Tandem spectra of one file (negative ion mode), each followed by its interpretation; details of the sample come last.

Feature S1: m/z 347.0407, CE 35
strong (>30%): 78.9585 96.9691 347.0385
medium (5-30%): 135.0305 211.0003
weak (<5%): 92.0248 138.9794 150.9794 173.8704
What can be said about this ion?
Level 2: Inosine-5'-monophosphate | C10H13N4O8P | [M-H]- | O=c1[nH]cnc2c1ncn2C1OC(COP(=O)(O)O)C(O)C1O Isomers are not excluded. (Nucleosides, nucleotides, and analogues / Purine nucleotides). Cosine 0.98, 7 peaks. Eluted at 146 s.
Peak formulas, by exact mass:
- m/z 347.0385 precursor
- m/z 211.0003 C5H8O7P- from *C1OC(COP(=O)(O)O)C(O)C1O
- m/z 150.9794 C3H4O5P-
- m/z 138.9794 C2H4O5P-
- m/z 135.0305 C5H3N4O- from *n1cnc2c(=O)[nH]cnc21
- m/z 96.9691 H2O4P- dihydrogen phosphate
- m/z 92.0248 C4H2N3-
- m/z 78.9585 O3P- metaphosphate

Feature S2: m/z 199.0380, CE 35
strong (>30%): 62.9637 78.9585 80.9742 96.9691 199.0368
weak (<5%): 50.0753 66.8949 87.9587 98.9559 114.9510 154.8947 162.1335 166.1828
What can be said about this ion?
Likely formula C5H13O6P ([M-H]-, ion C5H12O6P-). Eluted at 125 s.
Peak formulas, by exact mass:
- m/z 199.0368 precursor
- m/z 96.9691 H2O4P-
- m/z 80.9742 H2O3P-
- m/z 78.9585 O3P-
Ranked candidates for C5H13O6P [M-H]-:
- [(2R,3S)-2,3,4-trihydroxypentyl] dihydrogen phosphite, CC(O)C(O)C(O)COP(O)O: 0.10
- OCC(CO)(CO)COP(O)O: 0.04
- none of these: 0.86

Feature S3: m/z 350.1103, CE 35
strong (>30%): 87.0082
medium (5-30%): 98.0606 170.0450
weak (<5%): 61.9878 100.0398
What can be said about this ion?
Likely formula C13H21NO10 ([M-H]-, ion C13H20NO10-). Class: Organooxygen compounds. Eluted at 137 s.
Peak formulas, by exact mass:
- m/z 170.0450 C7H8NO4-
- m/z 98.0606 C5H8NO-
- m/z 87.0082 C3H3O3-
Ranked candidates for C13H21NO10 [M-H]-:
- N-Acetyl-9-O-acetylneuraminic acid, CC(=O)NC1C(O)CC(O)(C(=O)O)OC1C(O)C(O)COC(C)=O: 0.47
- 7-O-Acetyl-N-acetylneuraminic acid, CC(=O)NC1C(O)CC(O)(C(=O)O)OC1C(OC(C)=O)C(O)CO: 0.10
- CC(=O)NC(C(O)CC(=O)C(=O)O)C(O)C(O)C(O)COC(C)=O: 0.05
- CC(=O)NC1C(O)CC(O)(C(=O)O)OC1C(O)C(CO)OC(C)=O: 0.04
- CC(=O)NC1C(OC(C)=O)CC(O)(C(=O)O)OC1C(O)C(O)CO: 0.03
- none of these: 0.31

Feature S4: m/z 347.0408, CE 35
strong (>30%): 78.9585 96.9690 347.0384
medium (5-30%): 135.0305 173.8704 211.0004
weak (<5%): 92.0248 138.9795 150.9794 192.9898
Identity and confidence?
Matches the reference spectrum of Inosine-5'-monophosphate. Formula C10H13N4O8P, ion [M-H]-, structure O=c1[nH]cnc2c1ncn2C1OC(COP(=O)(O)O)C(O)C1O. (Nucleosides, nucleotides, and analogues / Purine nucleotides). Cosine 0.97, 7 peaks. Eluted at 141 s.
Peak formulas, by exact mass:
- m/z 347.0384 precursor
- m/z 211.0004 C5H8O7P- from *C1OC(COP(=O)(O)O)C(O)C1O
- m/z 192.9898 C5H6O6P-
- m/z 150.9794 C3H4O5P-
- m/z 138.9795 C2H4O5P-
- m/z 135.0305 C5H3N4O- from *n1cnc2c(=O)[nH]cnc21
- m/z 96.9690 H2O4P- dihydrogen phosphate
- m/z 92.0248 C4H2N3-
- m/z 78.9585 O3P- metaphosphate

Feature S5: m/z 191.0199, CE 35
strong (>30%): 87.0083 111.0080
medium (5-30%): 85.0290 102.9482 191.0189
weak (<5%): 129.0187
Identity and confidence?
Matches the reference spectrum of Citric acid. Formula C6H8O7, ion [M-H]-, structure OC(=O)CC(O)(CC(=O)O)C(=O)O. Class: Organic acids and derivatives / Carboxylic acids and derivatives. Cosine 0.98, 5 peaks. Eluted at 144 s.
Peak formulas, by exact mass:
- m/z 191.0189 precursor
- m/z 129.0187 C5H5O4- (loss of CH2O3)
- m/z 111.0080 C5H3O3- (loss of CH4O4)
- m/z 87.0083 C3H3O3-
- m/z 85.0290 C4H5O2-

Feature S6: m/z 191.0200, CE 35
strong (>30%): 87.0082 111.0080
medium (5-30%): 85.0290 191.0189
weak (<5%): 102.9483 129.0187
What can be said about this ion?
Level 2: Citric acid | C6H8O7 | [M-H]- | OC(=O)C(O)(CC(=O)O)CC(=O)O. Compound class: Carboxylic acids and derivatives. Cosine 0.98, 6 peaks. Eluted at 128 s.
Peak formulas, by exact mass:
- m/z 191.0189 precursor
- m/z 129.0187 C5H5O4- (loss of CH2O3)
- m/z 111.0080 C5H3O3- (loss of CH4O4)
- m/z 87.0082 C3H3O3-
- m/z 85.0290 C4H5O2-

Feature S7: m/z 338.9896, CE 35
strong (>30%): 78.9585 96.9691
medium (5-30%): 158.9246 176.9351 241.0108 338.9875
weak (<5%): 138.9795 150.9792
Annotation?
Likely formula C6H14O12P2 ([M-H]-, ion C6H13O12P2-). Class: Organooxygen compounds. Eluted at 147 s.
Peak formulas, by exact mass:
- m/z 338.9875 precursor
- m/z 241.0108 C6H10O8P- (loss of H3PO4)
- m/z 138.9795 C2H4O5P-
- m/z 96.9691 H2O4P-
- m/z 78.9585 O3P-
Ranked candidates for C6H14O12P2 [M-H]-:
- Fosfructose, O=P(O)(O)OCC1OC(O)(COP(=O)(O)O)C(O)C1O: 0.30
- 1,6-di-O-phosphono-fructose, O=C(COP(=O)(O)O)C(O)C(O)C(O)COP(=O)(O)O: 0.14
- Fructose 2,6-bisphosphate, O=P(O)(O)OCC1OC(CO)(OP(=O)(O)O)C(O)C1O: 0.13
- none of these: 0.43

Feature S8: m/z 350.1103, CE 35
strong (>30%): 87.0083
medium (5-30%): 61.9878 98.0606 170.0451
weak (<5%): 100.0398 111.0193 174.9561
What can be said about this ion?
Likely formula C13H21NO10 ([M-H]-, ion C13H20NO10-). Class: Organooxygen compounds. Eluted at 124 s.
Peak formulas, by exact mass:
- m/z 170.0451 C7H8NO4-
- m/z 98.0606 C5H8NO-
- m/z 87.0083 C3H3O3-
Ranked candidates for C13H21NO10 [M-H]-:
- N-Acetyl-9-O-acetylneuraminic acid, CC(=O)NC1C(O)CC(O)(C(=O)O)OC1C(O)C(O)COC(C)=O: 0.47
- 7-O-Acetyl-N-acetylneuraminic acid, CC(=O)NC1C(O)CC(O)(C(=O)O)OC1C(OC(C)=O)C(O)CO: 0.10
- CC(=O)NC(C(O)CC(=O)C(=O)O)C(O)C(O)C(O)COC(C)=O: 0.05
- CC(=O)NC1C(O)CC(O)(C(=O)O)OC1C(O)C(CO)OC(C)=O: 0.04
- CC(=O)NC1C(OC(C)=O)CC(O)(C(=O)O)OC1C(O)C(O)CO: 0.03
- none of these: 0.31

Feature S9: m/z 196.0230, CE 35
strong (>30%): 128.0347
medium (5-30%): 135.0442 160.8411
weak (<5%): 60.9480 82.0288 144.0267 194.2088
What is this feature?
The ion is C6H7NNaO5-. Class: Carboxylic acids and derivatives. Another ion of the same compound would help confirm this. Eluted at 126 s.
Peak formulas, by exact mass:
- m/z 128.0347 C5H6NO3- (loss of CHNaO2)

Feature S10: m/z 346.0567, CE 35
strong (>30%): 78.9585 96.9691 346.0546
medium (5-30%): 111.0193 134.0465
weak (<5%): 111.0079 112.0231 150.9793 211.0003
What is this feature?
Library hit: adenosine 5'-monophosphate; C10H14N5O7P; [M-H]-; Nc1ncnc2c1ncn2C1OC(COP(=O)(O)O)C(O)C1O. Could also be 3'-AMP (Nc1ncnc2c1ncn2C1OC(CO)C(OP(=O)(O)O)C1O). (Purine nucleotides). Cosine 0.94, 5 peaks. Eluted at 122 s.
Peak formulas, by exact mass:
- m/z 346.0546 precursor
- m/z 211.0003 C5H8O7P-
- m/z 150.9793 C3H4O5P-
- m/z 134.0465 C5H4N5-
- m/z 96.9691 H2O4P-
- m/z 78.9585 O3P-

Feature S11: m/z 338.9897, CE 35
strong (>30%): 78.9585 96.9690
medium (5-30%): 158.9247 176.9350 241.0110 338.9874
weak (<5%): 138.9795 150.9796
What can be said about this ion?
Likely formula C6H14O12P2 ([M-H]-, ion C6H13O12P2-). Class: Organooxygen compounds. Eluted at 131 s.
Peak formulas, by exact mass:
- m/z 338.9874 precursor
- m/z 241.0110 C6H10O8P- (loss of H3PO4)
- m/z 96.9690 H2O4P-
- m/z 78.9585 O3P-
Ranked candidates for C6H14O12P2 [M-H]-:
- Fosfructose, O=P(O)(O)OCC1OC(O)(COP(=O)(O)O)C(O)C1O: 0.30
- 1,6-di-O-phosphono-fructose, O=C(COP(=O)(O)O)C(O)C(O)C(O)COP(=O)(O)O: 0.14
- Fructose 2,6-bisphosphate, O=P(O)(O)OCC1OC(CO)(OP(=O)(O)O)C(O)C1O: 0.13
- none of these: 0.43

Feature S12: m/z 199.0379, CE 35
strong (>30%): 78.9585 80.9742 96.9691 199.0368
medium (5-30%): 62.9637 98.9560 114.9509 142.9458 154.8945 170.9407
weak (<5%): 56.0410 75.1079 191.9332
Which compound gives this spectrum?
Likely formula C5H13O6P ([M-H]-, ion C5H12O6P-). Eluted at 131 s.
Peak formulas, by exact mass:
- m/z 199.0368 precursor
- m/z 96.9691 H2O4P-
- m/z 80.9742 H2O3P-
- m/z 78.9585 O3P-
Ranked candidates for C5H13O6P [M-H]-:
- [(2R,3S)-2,3,4-trihydroxypentyl] dihydrogen phosphite, CC(O)C(O)C(O)COP(O)O: 0.10
- OCC(CO)(CO)COP(O)O: 0.04
- none of these: 0.86

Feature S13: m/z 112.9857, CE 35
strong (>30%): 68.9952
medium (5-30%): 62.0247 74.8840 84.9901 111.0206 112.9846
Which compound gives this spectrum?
Likely formula C2HF3O2 ([M-H]-, ion C2F3O2-). Class: Carboxylic acids and derivatives. Eluted at 122 s.
Peak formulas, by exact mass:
- m/z 112.9846 precursor
- m/z 84.9901 CF3O- (loss of CO)
- m/z 68.9952 CF3- (loss of CO2)
Ranked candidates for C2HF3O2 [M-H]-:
- Trifluoroacetic acid, O=C(O)C(F)(F)F: 0.41
- 2,2-difluoro-2-hydroxyacetyl fluoride, O=C(F)C(O)(F)F: 0.20
- none of these: 0.39

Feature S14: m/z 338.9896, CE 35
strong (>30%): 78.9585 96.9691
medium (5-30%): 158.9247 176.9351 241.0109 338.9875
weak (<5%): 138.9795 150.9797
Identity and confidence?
Likely formula C6H14O12P2 ([M-H]-, ion C6H13O12P2-). Class: Organooxygen compounds. Eluted at 120 s.
Peak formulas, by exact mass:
- m/z 338.9875 precursor
- m/z 241.0109 C6H10O8P- (loss of H3PO4)
- m/z 96.9691 H2O4P-
- m/z 78.9585 O3P-
Ranked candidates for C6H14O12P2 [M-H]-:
- Fosfructose, O=P(O)(O)OCC1OC(O)(COP(=O)(O)O)C(O)C1O: 0.30
- 1,6-di-O-phosphono-fructose, O=C(COP(=O)(O)O)C(O)C(O)C(O)COP(=O)(O)O: 0.14
- Fructose 2,6-bisphosphate, O=P(O)(O)OCC1OC(CO)(OP(=O)(O)O)C(O)C1O: 0.13
- none of these: 0.43

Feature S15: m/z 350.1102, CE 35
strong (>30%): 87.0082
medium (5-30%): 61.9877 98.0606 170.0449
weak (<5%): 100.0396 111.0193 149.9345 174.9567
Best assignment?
Likely formula C13H21NO10 ([M-H]-, ion C13H20NO10-). Class: Organooxygen compounds. Eluted at 132 s.
Peak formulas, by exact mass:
- m/z 170.0449 C7H8NO4-
- m/z 100.0396 C4H6NO2-
- m/z 98.0606 C5H8NO-
- m/z 87.0082 C3H3O3-
Ranked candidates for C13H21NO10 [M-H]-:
- N-Acetyl-9-O-acetylneuraminic acid, CC(=O)NC1C(O)CC(O)(C(=O)O)OC1C(O)C(O)COC(C)=O: 0.47
- 7-O-Acetyl-N-acetylneuraminic acid, CC(=O)NC1C(O)CC(O)(C(=O)O)OC1C(OC(C)=O)C(O)CO: 0.10
- CC(=O)NC(C(O)CC(=O)C(=O)O)C(O)C(O)C(O)COC(C)=O: 0.05
- CC(=O)NC1C(O)CC(O)(C(=O)O)OC1C(O)C(CO)OC(C)=O: 0.04
- CC(=O)NC1C(OC(C)=O)CC(O)(C(=O)O)OC1C(O)C(O)CO: 0.03
- none of these: 0.31

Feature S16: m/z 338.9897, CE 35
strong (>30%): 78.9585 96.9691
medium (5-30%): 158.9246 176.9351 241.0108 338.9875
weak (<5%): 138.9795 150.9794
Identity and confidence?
Likely formula C6H14O12P2 ([M-H]-, ion C6H13O12P2-). Class: Organooxygen compounds. Eluted at 141 s.
Peak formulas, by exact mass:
- m/z 338.9875 precursor
- m/z 241.0108 C6H10O8P- (loss of H3PO4)
- m/z 138.9795 C2H4O5P-
- m/z 96.9691 H2O4P-
- m/z 78.9585 O3P-
Ranked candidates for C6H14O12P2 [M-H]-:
- Fosfructose, O=P(O)(O)OCC1OC(O)(COP(=O)(O)O)C(O)C1O: 0.30
- 1,6-di-O-phosphono-fructose, O=C(COP(=O)(O)O)C(O)C(O)C(O)COP(=O)(O)O: 0.14
- Fructose 2,6-bisphosphate, O=P(O)(O)OCC1OC(CO)(OP(=O)(O)O)C(O)C1O: 0.13
- none of these: 0.43

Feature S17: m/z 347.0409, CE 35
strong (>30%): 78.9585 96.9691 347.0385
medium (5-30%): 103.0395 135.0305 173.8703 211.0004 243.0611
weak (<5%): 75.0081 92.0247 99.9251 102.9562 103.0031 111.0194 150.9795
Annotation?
C10H13N4O8P, seen as [M-H]-. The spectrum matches Inosine-5'-monophosphate, O=c1[nH]cnc2c1ncn2C1OC(COP(=O)(O)O)C(O)C1O (MSI level 2). (Purine nucleotides). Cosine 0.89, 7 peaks. Eluted at 135 s.
Peak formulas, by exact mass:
- m/z 347.0385 precursor
- m/z 211.0004 C5H8O7P- from *C1OC(COP(=O)(O)O)C(O)C1O
- m/z 150.9795 C3H4O5P-
- m/z 135.0305 C5H3N4O- from *n1cnc2c(=O)[nH]cnc21
- m/z 96.9691 H2O4P- dihydrogen phosphate
- m/z 92.0247 C4H2N3-
- m/z 78.9585 O3P- metaphosphate

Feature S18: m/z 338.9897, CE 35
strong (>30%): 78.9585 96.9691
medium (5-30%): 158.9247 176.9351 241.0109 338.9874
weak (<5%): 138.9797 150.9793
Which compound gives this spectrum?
Likely formula C6H14O12P2 ([M-H]-, ion C6H13O12P2-). Class: Organooxygen compounds. Eluted at 125 s.
Peak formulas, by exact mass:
- m/z 338.9874 precursor
- m/z 241.0109 C6H10O8P- (loss of H3PO4)
- m/z 96.9691 H2O4P-
- m/z 78.9585 O3P-
Ranked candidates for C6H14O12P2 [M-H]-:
- Fosfructose, O=P(O)(O)OCC1OC(O)(COP(=O)(O)O)C(O)C1O: 0.30
- 1,6-di-O-phosphono-fructose, O=C(COP(=O)(O)O)C(O)C(O)C(O)COP(=O)(O)O: 0.14
- Fructose 2,6-bisphosphate, O=P(O)(O)OCC1OC(CO)(OP(=O)(O)O)C(O)C1O: 0.13
- none of these: 0.43

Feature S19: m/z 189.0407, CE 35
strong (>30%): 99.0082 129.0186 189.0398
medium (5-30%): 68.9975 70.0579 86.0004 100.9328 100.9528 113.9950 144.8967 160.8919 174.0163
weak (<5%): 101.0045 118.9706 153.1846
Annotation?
The ion is C7H9O6-. Eluted at 145 s.
Peak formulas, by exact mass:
- m/z 189.0398 precursor
- m/z 174.0163 C6H6O6-•
- m/z 129.0186 C5H5O4- (loss of C2H4O2)
- m/z 113.9950 C4H2O4-•
- m/z 99.0082 C4H3O3- (loss of C3H6O3)
- m/z 68.9975 C3HO2-

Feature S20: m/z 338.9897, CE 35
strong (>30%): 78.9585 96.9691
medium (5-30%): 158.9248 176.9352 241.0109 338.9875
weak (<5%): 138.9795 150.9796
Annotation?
Likely formula C6H14O12P2 ([M-H]-, ion C6H13O12P2-). Class: Organooxygen compounds. Eluted at 136 s.
Peak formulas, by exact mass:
- m/z 338.9875 precursor
- m/z 241.0109 C6H10O8P- (loss of H3PO4)
- m/z 96.9691 H2O4P-
- m/z 78.9585 O3P-
Ranked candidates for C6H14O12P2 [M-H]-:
- Fosfructose, O=P(O)(O)OCC1OC(O)(COP(=O)(O)O)C(O)C1O: 0.30
- 1,6-di-O-phosphono-fructose, O=C(COP(=O)(O)O)C(O)C(O)C(O)COP(=O)(O)O: 0.14
- Fructose 2,6-bisphosphate, O=P(O)(O)OCC1OC(CO)(OP(=O)(O)O)C(O)C1O: 0.13
- none of these: 0.43

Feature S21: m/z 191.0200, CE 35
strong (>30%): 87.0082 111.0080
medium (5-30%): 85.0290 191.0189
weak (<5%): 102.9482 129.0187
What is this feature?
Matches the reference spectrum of Citric acid. Formula C6H8O7, ion [M-H]-, structure C(=O)(O)C(O)(CC(=O)O)CC(=O)O. Class: Organic acids and derivatives / Carboxylic acids and derivatives. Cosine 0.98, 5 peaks. Eluted at 134 s.
Peak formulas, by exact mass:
- m/z 191.0189 precursor
- m/z 129.0187 C5H5O4- (loss of CH2O3)
- m/z 111.0080 C5H3O3- (loss of CH4O4)
- m/z 87.0082 C3H3O3-
- m/z 85.0290 C4H5O2-

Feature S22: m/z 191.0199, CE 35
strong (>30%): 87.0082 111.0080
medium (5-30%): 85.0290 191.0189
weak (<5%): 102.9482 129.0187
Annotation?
Putatively Citric acid (C6H8O7, [M-H]-): O=C(O)CC(O)(CC(=O)O)C(=O)O. Belongs to Carboxylic acids and derivatives. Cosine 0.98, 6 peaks. Eluted at 139 s.
Peak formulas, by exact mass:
- m/z 191.0189 precursor
- m/z 129.0187 C5H5O4- (loss of CH2O3)
- m/z 111.0080 C5H3O3- (loss of CH4O4)
- m/z 87.0082 C3H3O3-
- m/z 85.0290 C4H5O2-

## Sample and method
Species: Homo sapiens
MS platform: Thermo Fusion Tribrid Orbitrap
Sample: clinical group: ulcerative colitis; treatment: after FMT-AID; material: colon biopsy; sample source: Biopsy; factor: Post-FMT
Dataset: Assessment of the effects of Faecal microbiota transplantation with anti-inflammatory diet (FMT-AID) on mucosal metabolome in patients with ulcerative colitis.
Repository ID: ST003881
